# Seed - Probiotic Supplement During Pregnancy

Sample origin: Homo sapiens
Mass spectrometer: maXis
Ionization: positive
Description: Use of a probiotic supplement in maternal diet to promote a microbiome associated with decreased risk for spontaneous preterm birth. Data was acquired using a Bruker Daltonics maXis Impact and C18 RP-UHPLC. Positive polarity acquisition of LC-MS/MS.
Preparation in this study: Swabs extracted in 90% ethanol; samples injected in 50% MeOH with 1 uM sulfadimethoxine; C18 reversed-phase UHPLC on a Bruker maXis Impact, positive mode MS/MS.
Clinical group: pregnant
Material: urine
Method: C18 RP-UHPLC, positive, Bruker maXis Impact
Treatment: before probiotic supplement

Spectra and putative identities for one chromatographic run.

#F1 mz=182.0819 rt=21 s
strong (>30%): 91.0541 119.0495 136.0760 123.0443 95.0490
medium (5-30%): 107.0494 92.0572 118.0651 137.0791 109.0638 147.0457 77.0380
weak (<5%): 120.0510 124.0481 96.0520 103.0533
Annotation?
[M+H]+, C9H11NO3, c1cc(CC(N)C(=O)O)ccc1O, Tyrosine [level 2]. Belongs to Organic acids and derivatives / Carboxylic acids and derivatives.
Annotated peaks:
- 77.0380 C6H5+ phenyl
- 91.0541 C7H7+ benzyl/tropylium
- 95.0490 C6H7O+ (piece *c1ccc(O)cc1)
- 107.0494 C7H7O+ hydroxybenzyl
- 118.0651 C8H8N+ loss of CH2O2 + H2O
- 119.0495 C8H7O+ loss of CH5NO2
- 123.0443 C7H7O2+ loss of C2H5NO
- 136.0760 C8H10NO+ tyrosine immonium

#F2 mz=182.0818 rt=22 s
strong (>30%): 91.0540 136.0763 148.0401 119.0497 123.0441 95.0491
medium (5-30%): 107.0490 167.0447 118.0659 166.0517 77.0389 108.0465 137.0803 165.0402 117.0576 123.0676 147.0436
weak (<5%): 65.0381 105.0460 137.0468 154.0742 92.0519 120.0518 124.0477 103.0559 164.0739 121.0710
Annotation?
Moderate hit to Tyrosine, NC(Cc1ccc(O)cc1)C(=O)O; C9H11NO3 as [M+H]+. The formula is firmer than the structure. The spectrum does not separate it from 3-Hydroxyphenylalanine (NC(Cc1cccc(O)c1)C(=O)O). (Carboxylic acids and derivatives).
Annotated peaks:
- 65.0381 C5H5+ loss of C4H7NO3
- 77.0389 C6H5+ loss of C3H7NO3
- 91.0540 C7H7+ loss of C2H5NO3
- 95.0491 C6H7O+ loss of C3H5NO2
- 107.0490 C7H7O+ loss of C2H5NO2
- 118.0659 C8H8N+ loss of CH2O2 + H2O
- 119.0497 C8H7O+ loss of CH5NO2
- 123.0441 C7H7O2+ loss of C2H5NO
- 136.0763 C8H10NO+ loss of CH2O2
- 147.0436 C9H7O2+ loss of H2O + NH3

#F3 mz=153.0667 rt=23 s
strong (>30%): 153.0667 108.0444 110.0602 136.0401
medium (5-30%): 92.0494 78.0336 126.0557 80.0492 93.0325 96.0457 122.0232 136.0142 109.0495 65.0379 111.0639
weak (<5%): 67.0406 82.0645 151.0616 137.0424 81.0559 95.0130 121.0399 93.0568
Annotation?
Composition C7H9N2O2+; not identified further. Likely class: Pyridines and derivatives.
Annotated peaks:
- 65.0379 C5H5+ loss of C2H4N2O2
- 78.0336 C5H4N+ loss of C2H5NO2
- 80.0492 C5H6N+ loss of C2H3NO2
- 82.0645 C5H8N+ loss of C2HNO2
- 92.0494 C6H6N+ loss of CH3NO2
- 108.0444 C6H6NO+ loss of CH3NO
- 110.0602 C6H8NO+ loss of HNCO
- 122.0232 C6H4NO2+ loss of CH5N
- 126.0557 C6H8NO2+ loss of HCN
- 136.0401 C7H6NO2+ loss of NH3

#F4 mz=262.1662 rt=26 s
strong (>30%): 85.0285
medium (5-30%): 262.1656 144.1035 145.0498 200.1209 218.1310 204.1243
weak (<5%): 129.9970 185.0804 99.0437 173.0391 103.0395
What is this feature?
Lipid: CAR 5:0;O (C12H23NO5, [M+H]+).
Annotated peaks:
- 85.0285 C4H5O2+ loss of C8H19NO3
- 99.0437 C5H7O2+ loss of C7H17NO3
- 145.0498 C6H9O4+ loss of C6H15NO
- 185.0804 C9H13O4+ loss of C3H11NO
- 204.1243 C9H18NO4+ loss of C3H6O
- 262.1656 C12H24NO5+ (precursor)

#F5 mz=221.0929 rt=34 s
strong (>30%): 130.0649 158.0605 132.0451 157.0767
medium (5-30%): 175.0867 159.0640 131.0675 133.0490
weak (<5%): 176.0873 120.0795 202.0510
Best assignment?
Ion C11H13N2O3+, likely [M+H]+ of C11H12N2O3; structure open. Likely class: Indoles and derivatives.
Possible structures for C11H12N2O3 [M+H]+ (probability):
- Oxindolylalanine, NC(CC1C(=O)Nc2ccccc21)C(=O)O, p=0.39
- 2-amino-3-(3-hydroxyindol-3-yl)propanoic acid, NC(CC1(O)C=Nc2ccccc21)C(=O)O, p=0.05
- 2-(3-amino-2-oxo-3,4-dihydro-1H-quinolin-4-yl)acetic acid, NC1C(=O)Nc2ccccc2C1CC(=O)O, p=0.04
- NC1CC2(O)C(O)c3ccccc3N2C1=O (in silico), p=0.03
- something else, p=0.49
Annotated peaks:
- 130.0649 C9H8N+ loss of C2H5NO3
- 132.0451 C8H6NO+ loss of C3H7NO2
- 157.0767 C10H9N2+ loss of CH2O2 + H2O
- 158.0605 C10H8NO+ loss of CH5NO2
- 175.0867 C10H11N2O+ loss of CH2O2

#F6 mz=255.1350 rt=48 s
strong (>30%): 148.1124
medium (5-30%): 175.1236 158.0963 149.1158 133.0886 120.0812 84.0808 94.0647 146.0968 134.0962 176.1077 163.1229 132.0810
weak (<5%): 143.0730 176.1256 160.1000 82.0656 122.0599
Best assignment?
Ion C12H19N2O4+, likely [M+H]+ of C12H18N2O4; structure open.
Possible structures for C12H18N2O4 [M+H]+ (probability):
- pyrraline, NC(CCCCn1c(C=O)ccc1CO)C(=O)O, p=0.30
- something else, p=0.70
Annotated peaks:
- 84.0808 C5H10N+ loss of C7H9NO4
- 94.0647 C6H8N+ loss of C6H11NO4
- 120.0812 C8H10N+ loss of C4H9NO4
- 132.0810 C9H10N+ loss of C3H9NO4
- 133.0886 C9H11N+•
- 134.0962 C9H12N+ loss of C3H7NO4
- 146.0968 C10H12N+ loss of C2H7NO4
- 148.1124 C10H14N+ loss of C2H5NO4
- 158.0963 C11H12N+ loss of CH7NO4
- 163.1229 C10H15N2+ loss of C2H4O4
- 175.1236 C11H15N2+ loss of CH4O4
- 176.1077 C11H14NO+ loss of CH5NO3

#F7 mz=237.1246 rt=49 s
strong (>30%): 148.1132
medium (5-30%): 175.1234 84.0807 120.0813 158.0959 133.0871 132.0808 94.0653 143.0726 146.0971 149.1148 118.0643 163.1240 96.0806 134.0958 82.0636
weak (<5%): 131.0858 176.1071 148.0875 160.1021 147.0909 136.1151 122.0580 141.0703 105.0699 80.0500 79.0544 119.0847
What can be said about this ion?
Composition C12H17N2O3+; not identified further.
Annotated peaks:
- 84.0807 C5H10N+ loss of C7H7NO3
- 94.0653 C6H8N+ loss of C6H9NO3
- 96.0806 C6H10N+ loss of C6H7NO3
- 120.0813 C8H10N+ loss of C4H7NO3
- 131.0858 C10H11+ loss of C2H6N2O3
- 132.0808 C9H10N+ loss of C3H7NO3
- 134.0958 C9H12N+ loss of C3H5NO3
- 146.0971 C10H12N+ loss of C2H5NO3
- 148.1132 C10H14N+ loss of C2H3NO3
- 158.0959 C11H12N+ loss of CH5NO3
- 163.1240 C10H15N2+ loss of C2H2O3
- 175.1234 C11H15N2+ loss of CH2O3
- 176.1071 C11H14NO+ loss of CH3NO2

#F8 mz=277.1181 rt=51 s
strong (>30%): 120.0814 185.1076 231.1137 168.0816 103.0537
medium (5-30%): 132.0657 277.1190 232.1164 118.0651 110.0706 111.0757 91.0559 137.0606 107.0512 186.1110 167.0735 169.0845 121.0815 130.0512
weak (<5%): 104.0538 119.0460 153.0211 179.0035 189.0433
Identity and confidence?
Ion C14H17N2O4+, likely [M+H]+ of C14H16N2O4; structure open. Likely class: Carboxylic acids and derivatives.
Possible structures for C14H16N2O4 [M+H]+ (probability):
- N#CCCC(NC(Cc1ccccc1)C(=O)O)C(=O)O (in silico), p=0.16
- something else, p=0.84
Annotated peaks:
- 103.0537 C8H7+ loss of C6H10N2O4
- 118.0651 C8H8N+ loss of C6H9NO4
- 119.0460 C3H7N2O3+ loss of C11H10O
- 120.0814 C8H10N+ loss of C6H7NO4
- 132.0657 C5H10NO3+ loss of C9H7NO
- 137.0606 C8H9O2+ loss of C6H8N2O2
- 168.0816 C12H10N+ loss of C2H7NO4
- 185.1076 C12H13N2+ loss of C2H4O4
- 231.1137 C13H15N2O2+ loss of CH2O2
- 277.1190 C14H17N2O4+ (precursor)

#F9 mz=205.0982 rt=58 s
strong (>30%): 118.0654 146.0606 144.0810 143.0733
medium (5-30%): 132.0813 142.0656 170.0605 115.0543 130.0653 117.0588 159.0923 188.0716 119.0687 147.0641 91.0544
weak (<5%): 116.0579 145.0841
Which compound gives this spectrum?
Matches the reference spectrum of Tryptophan. Formula C11H12N2O2, ion [M+H]+, structure NC(Cc1c[nH]c2ccccc12)C(=O)O. Class: Indoles and derivatives.
Annotated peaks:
- 91.0544 C7H7+ loss of C4H6N2O2
- 115.0543 C9H7+ loss of C2H6N2O2
- 118.0654 C8H8N+ (piece *c1c[nH]c2ccccc12)
- 130.0653 C9H8N+ indolylmethyl (quinolinium)
- 132.0813 C9H10N+ (piece *Cc1c[nH]c2ccccc12)
- 142.0656 C10H8N+ loss of CH5NO2
- 143.0733 C10H9N+•
- 144.0810 C10H10N+ loss of CH3NO2
- 146.0606 C9H8NO+ loss of C2H5NO
- 159.0923 C10H11N2+ tryptophan immonium
- 170.0605 C11H8NO+ loss of H2O + NH3
- 188.0716 C11H10NO2+ loss of NH3

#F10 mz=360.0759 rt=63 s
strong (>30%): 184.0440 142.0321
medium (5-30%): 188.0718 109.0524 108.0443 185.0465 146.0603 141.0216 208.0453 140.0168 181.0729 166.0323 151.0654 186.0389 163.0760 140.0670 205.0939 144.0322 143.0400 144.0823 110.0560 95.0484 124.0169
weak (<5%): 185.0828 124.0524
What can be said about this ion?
Ion C14H18NO8S+, likely [M+H]+ of C14H17NO8S; structure open. Likely class: Organooxygen compounds.
Annotated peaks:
- 95.0484 C6H7O+
- 108.0443 C6H6NO+
- 109.0524 C6H7NO+•
- 140.0168 C6H6NOS+
- 141.0216 C3H9O4S+
- 142.0321 C6H8NOS+
- 146.0603 C9H8NO+
- 163.0760 C10H11O2+ loss of C4H7NO6S
- 166.0323 C8H8NOS+ loss of C6H10O7
- 181.0729 C9H11NO3+•
- 184.0440 C8H10NO2S+ loss of C6H8O6
- 188.0718 C11H10NO2+ loss of C3H8O6S
- 208.0453 C6H10NO7+ loss of C8H8OS

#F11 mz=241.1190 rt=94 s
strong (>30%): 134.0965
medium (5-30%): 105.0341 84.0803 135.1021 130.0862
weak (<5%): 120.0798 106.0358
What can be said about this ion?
Ion formula probably C11H17N2O4+.
Annotated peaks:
- 84.0803 C5H10N+ loss of C6H7NO4
- 105.0341 C7H5O+ loss of C4H12N2O3
- 130.0862 C6H12NO2+ loss of C5H5NO2
- 134.0965 C9H12N+ loss of C2H5NO4

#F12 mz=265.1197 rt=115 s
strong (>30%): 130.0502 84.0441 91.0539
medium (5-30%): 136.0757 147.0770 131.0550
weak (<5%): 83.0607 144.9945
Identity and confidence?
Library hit: Phenylacetylglutamine; C13H16N2O4; [M+H]+; NC(=O)CCC(NC(=O)Cc1ccccc1)C(=O)O. Belongs to Carboxylic acids and derivatives.
Annotated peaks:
- 83.0607 C4H7N2+ loss of C9H10O4
- 84.0441 C4H6NO+ loss of C9H11NO3
- 91.0539 C7H7+ benzyl/tropylium
- 130.0502 C5H8NO3+ (piece *C(CCC(N)=O)C(=O)O)
- 136.0757 C8H10NO+ (piece *NC(=O)Cc1ccccc1)
- 147.0770 C5H11N2O3+ (piece *NC(CCC(N)=O)C(=O)O)

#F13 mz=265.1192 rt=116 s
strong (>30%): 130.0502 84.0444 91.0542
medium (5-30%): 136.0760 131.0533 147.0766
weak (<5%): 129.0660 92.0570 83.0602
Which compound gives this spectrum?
Level 2: Phenylacetylglutamine | C13H16N2O4 | [M+H]+ | C(C(=O)NC(CCC(N)=O)C(=O)O)c1ccccc1. (Carboxylic acids and derivatives).
Annotated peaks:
- 83.0602 C4H7N2+ loss of C9H10O4
- 84.0444 C4H6NO+ loss of C9H11NO3
- 91.0542 C7H7+ benzyl/tropylium
- 129.0660 C5H9N2O2+ loss of C8H8O2
- 130.0502 C5H8NO3+ (piece *C(CCC(N)=O)C(=O)O)
- 136.0760 C8H10NO+ (piece *NC(=O)Cc1ccccc1)
- 147.0766 C5H11N2O3+ (piece *NC(CCC(N)=O)C(=O)O)

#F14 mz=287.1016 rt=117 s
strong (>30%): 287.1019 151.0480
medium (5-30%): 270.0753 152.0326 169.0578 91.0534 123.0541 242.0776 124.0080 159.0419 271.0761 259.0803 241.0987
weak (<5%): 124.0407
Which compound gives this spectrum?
[M+Na]+ of C13H16N2O4: Phenylacetylglutamine, NC(=O)CCC(NC(=O)Cc1ccccc1)C(=O)O. Likely class: Carboxylic acids and derivatives.
Possible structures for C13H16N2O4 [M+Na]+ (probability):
- Phenylacetylglutamine, NC(=O)CCC(NC(=O)Cc1ccccc1)C(=O)O, p=0.95
- something else, p=0.05
Annotated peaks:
- 91.0534 C7H7+ benzyl/tropylium
- 123.0541 C4H8N2NaO+ loss of C9H8O3
- 151.0480 C5H8N2NaO2+ loss of C8H8O2
- 152.0326 C5H7NNaO3+ loss of C8H9NO
- 159.0419 C8H8NaO2+ loss of C5H8N2O2
- 169.0578 C5H10N2NaO3+ loss of C8H6O
- 270.0753 C13H13NNaO4+ loss of NH3
- 287.1019 C13H16N2NaO4+ (precursor)

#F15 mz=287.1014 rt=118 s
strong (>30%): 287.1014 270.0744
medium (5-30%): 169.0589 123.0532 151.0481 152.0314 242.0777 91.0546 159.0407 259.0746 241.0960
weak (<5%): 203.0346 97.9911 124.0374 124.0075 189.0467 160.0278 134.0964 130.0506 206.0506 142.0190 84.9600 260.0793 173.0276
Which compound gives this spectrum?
[M+Na]+ of C13H16N2O4: Phenylacetylglutamine, NC(=O)CCC(NC(=O)Cc1ccccc1)C(=O)O. Likely class: Carboxylic acids and derivatives.
Possible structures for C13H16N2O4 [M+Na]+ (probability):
- Phenylacetylglutamine, NC(=O)CCC(NC(=O)Cc1ccccc1)C(=O)O, p=0.94
- something else, p=0.06
Annotated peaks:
- 91.0546 C7H7+ benzyl/tropylium
- 123.0532 C4H8N2NaO+ loss of C9H8O3
- 124.0374 C4H7NNaO2+ loss of C9H9NO2
- 130.0506 C5H8NO3+ (piece *C(CCC(N)=O)C(=O)O)
- 134.0964 C9H12N+ loss of C4H4NNaO4
- 151.0481 C5H8N2NaO2+ loss of C8H8O2
- 152.0314 C5H7NNaO3+ loss of C8H9NO
- 159.0407 C5H7N2O4+ loss of C8H9Na
- 169.0589 C5H10N2NaO3+ loss of C8H6O
- 203.0346 C11H7O4+ loss of C2H9N2Na
- 241.0960 C12H14N2NaO2+ loss of CH2O2
- 270.0744 C13H13NNaO4+ loss of NH3
- 287.1014 C13H16N2NaO4+ (precursor)

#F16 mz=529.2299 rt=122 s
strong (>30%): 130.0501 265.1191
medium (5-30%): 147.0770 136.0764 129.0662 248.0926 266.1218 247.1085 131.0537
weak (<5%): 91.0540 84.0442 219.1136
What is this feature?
Composition C26H33N4O8+; not identified further. Likely class: Carboxylic acids and derivatives.
Possible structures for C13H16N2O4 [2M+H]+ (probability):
- Phenylacetylglutamine, NC(=O)CCC(NC(=O)Cc1ccccc1)C(=O)O, p=0.30
- something else, p=0.70
Annotated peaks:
- 91.0540 C7H7+
- 129.0662 C5H9N2O2+
- 130.0501 C5H8NO3+
- 136.0764 C8H10NO+
- 147.0770 C5H11N2O3+
- 247.1085 C13H15N2O3+
- 248.0926 C13H14NO4+
- 265.1191 C13H17N2O4+

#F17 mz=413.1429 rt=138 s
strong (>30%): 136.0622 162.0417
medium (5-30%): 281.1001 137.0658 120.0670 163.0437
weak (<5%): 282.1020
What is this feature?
Putatively N6-Threonylcarbamoyladenosine (C15H20N6O8, [M+H]+): CC(O)C(NC(=O)Nc1ncnc2c1ncn2C1OC(CO)C(O)C1O)C(=O)O. Compound class: Nucleosides, nucleotides, and analogues > Purine nucleosides.
Annotated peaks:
- 136.0622 C5H6N5+ protonated adenine
- 162.0417 C6H4N5O+
- 281.1001 C10H13N6O4+ (piece *n1cnc2c(NC(=O)NC(C(=O)O)C(C)O)ncnc21)

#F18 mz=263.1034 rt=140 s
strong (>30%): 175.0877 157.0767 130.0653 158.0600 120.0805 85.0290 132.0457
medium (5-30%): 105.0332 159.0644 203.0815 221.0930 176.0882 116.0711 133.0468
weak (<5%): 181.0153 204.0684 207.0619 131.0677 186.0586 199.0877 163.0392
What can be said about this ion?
Ion C13H15N2O4+, likely [M+H]+ of C13H14N2O4; structure open.
Possible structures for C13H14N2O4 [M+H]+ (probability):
- 2-acetamido-3-(2-oxo-1,3-dihydroindol-3-yl)propanoic acid, CC(=O)NC(CC1C(=O)Nc2ccccc21)C(=O)O, p=0.30
- CC(=O)N1C(C(=O)O)CC2(O)c3ccccc3NC12, p=0.15
- something else, p=0.55
Annotated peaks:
- 85.0290 C4H5O2+ loss of C9H10N2O2
- 105.0332 C7H5O+ loss of C6H10N2O3
- 116.0711 C5H10NO2+ loss of C8H5NO2
- 120.0805 C8H10N+ loss of C5H5NO4
- 130.0653 C9H8N+ loss of C4H7NO4
- 157.0767 C10H9N2+ loss of C3H6O4
- 158.0600 C10H8NO+ loss of C3H7NO3
- 175.0877 C10H11N2O+ loss of C3H4O3
- 203.0815 C11H11N2O2+ loss of C2H4O2
- 221.0930 C11H13N2O3+ loss of C2H2O

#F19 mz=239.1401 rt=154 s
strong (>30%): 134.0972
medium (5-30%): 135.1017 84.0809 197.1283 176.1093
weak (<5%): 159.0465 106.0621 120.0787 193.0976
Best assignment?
Ion C12H19N2O3+, likely [M+H]+ of C12H18N2O3; structure open. Likely class: Carboxylic acids and derivatives.
Possible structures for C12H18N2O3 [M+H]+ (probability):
- CC(=O)NC(CCCCn1cccc1)C(=O)O (in silico), p=0.21
- something else, p=0.79
Annotated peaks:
- 84.0809 C5H10N+ loss of C7H9NO3
- 134.0972 C9H12N+ loss of C3H7NO3
- 197.1283 C10H17N2O2+ loss of C2H2O

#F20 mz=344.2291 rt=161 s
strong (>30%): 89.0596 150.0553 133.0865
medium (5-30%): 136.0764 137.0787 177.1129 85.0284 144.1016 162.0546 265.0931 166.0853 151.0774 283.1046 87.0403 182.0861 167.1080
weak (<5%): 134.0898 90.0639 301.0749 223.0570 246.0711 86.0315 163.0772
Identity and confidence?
Composition C14H34NO8+; not identified further. Likely class: Organooxygen compounds.
Annotated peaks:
- 85.0284 C4H5O2+
- 89.0596 C4H9O2+
- 133.0865 C6H13O3+
- 150.0553 C8H8NO2+ loss of C6H26O6
- 167.1080 C10H15O2+ loss of C4H19NO6
- 177.1129 C8H17O4+ loss of C6H17NO4
